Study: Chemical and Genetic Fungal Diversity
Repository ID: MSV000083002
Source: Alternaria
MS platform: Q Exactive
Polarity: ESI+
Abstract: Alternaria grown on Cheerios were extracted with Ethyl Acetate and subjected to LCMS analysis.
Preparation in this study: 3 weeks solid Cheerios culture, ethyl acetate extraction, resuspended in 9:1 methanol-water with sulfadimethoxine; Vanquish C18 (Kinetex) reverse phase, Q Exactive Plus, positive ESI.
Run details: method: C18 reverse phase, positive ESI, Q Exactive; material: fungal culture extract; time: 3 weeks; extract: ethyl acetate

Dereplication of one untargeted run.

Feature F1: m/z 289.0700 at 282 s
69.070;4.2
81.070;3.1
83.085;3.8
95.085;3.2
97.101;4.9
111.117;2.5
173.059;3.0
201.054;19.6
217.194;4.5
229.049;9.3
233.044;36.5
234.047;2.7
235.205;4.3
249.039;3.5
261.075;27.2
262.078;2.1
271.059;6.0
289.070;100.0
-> The ion is C15H13O6+. (p = 1.00).
Annotated peaks: 289.070: C15H13O6+ precursor; 271.059: C15H11O5+ (H2O lost); 261.075: C14H13O5+ (CO lost); 249.039: C12H9O6+ (C3H4 lost); 233.044: C12H9O5+ (C3H4O lost); 229.049: C13H9O4+ (C2H4O2 lost); 201.054: C12H9O3+ (C3H4O3 lost); 173.059: C11H9O2+

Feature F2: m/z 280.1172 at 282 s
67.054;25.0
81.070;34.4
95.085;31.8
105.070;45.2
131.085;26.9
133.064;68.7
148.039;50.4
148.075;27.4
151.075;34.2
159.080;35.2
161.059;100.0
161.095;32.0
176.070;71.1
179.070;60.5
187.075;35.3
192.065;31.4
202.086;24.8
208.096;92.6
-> The ion is C14H18NO5+. (p = 0.99).
Annotated peaks: 208.096: C11H14NO3+ (C3H4O2 lost); 202.086: C12H12NO2+ (C2H6O3 lost); 192.065: C10H10NO3+ (C4H8O2 lost); 187.075: C12H11O2+ (C2H7NO3 lost); 179.070: C10H11O3+; 176.070: C10H10NO2+; 161.095: C11H13O+; 161.059: C10H9O2+; 159.080: C11H11O+; 151.075: C9H11O2+; 148.075: C9H10NO+; 148.039: C8H6NO2+; 133.064: C9H9O+; 131.085: C10H11+; 105.070: C8H9+; 95.085: C7H11+; 81.070: C6H9+; 67.054: C5H7+
Structure candidates, most likely first: C=C1C(O)C2(C(=O)N1OC)C(=CCC)C=CC(=O)C2O as [M+H]+ (0.32); CCC=C1C=CC(=O)C(O)C12C(=O)N(OC)C1(C)OC21 as [M+H]+ (0.08); CC=CC1C=CC(=O)C(O)C12C(=O)N(OC)C(C)(O)C2O as [M+H-H2O]+ (0.04); none of these (0.56)

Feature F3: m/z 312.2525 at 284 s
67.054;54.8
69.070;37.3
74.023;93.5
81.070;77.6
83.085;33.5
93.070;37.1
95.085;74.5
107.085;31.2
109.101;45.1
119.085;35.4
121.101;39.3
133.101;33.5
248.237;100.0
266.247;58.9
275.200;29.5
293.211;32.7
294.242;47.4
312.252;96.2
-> The ion is C18H34NO3+. (p = 1.00).
Annotated peaks: 312.252: C18H34NO3+ precursor; 294.242: C18H32NO2+ (H2O lost); 266.247: C17H32NO+ (CH2O2 lost); 248.237: C17H30N+ (CH2O2 + H2O lost); 133.101: C10H13+; 119.085: C9H11+; 109.101: C8H13+; 107.085: C8H11+; 95.085: C7H11+; 93.070: C7H9+; 83.085: C6H11+; 81.070: C6H9+; 74.023: C2H4NO2+; 69.070: C5H9+; 67.054: C5H7+
